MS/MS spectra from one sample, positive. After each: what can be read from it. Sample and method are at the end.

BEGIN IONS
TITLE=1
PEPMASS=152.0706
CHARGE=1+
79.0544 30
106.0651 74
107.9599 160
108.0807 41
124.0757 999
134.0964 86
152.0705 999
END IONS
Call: Ion C8H10NO2+, likely [M+H]+ of C8H9NO2; structure open. Likely class: Pyridines and derivatives. Estimated probability 0.93. RT = 0.5 min

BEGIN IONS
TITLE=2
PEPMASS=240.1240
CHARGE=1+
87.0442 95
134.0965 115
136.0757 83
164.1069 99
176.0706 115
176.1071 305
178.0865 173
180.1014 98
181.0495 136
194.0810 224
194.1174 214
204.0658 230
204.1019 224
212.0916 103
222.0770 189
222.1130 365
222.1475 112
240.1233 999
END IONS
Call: Ion formula C12H18NO4+; adduct and structure open. This ion alone may not settle the call. Estimated probability 0.96. RT = 0.5 min

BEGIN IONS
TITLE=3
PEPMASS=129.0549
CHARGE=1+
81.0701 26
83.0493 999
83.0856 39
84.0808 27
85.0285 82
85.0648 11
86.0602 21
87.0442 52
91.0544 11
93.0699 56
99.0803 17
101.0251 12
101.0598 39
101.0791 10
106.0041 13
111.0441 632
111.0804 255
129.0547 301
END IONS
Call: Assigned ions: 111.0441 C6H7O2+, 83.0493 C5H7O+. Level 3: related to the [M+H]+ ion of Terrein, CCCC1CC(=O)C(=O)C1=O, with -C2H2 (-26.0157 Da). Ion C6H9O3+, neutral C6H8O3. The formula is firmer than the structure. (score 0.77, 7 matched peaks). RT = 0.5 min

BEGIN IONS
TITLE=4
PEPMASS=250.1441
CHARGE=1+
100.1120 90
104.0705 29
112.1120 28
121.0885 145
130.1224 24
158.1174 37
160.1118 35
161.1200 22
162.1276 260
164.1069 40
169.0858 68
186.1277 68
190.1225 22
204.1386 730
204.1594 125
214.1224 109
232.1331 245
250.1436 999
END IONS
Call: Ion formula C14H20NO3+; adduct and structure open. Estimated probability 1.00. RT = 0.7 min

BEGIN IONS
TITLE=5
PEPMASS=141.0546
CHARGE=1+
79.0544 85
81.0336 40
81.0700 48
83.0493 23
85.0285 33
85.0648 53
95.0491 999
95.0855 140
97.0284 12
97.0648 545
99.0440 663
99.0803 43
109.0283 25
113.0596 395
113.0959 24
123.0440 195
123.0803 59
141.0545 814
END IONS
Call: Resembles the [M+H-H2O]+ spectrum of 3,4-dihydroxyphenylglycol (OCC(O)c1ccc(O)c(O)c1, m/z 153.0546); the precursor differs by -C. Ion formula C7H9O3+. The formula is firmer than the structure. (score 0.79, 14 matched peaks). RT = 0.7 min

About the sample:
Species named by the depositors: Homo sapiens
Acquired on: Q Exactive
Study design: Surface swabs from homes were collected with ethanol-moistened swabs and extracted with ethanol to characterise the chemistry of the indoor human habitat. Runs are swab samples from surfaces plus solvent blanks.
Material: surface swab
Extract: ethanol
Setting: house
Data set: Homechem LCMS data
Keywords: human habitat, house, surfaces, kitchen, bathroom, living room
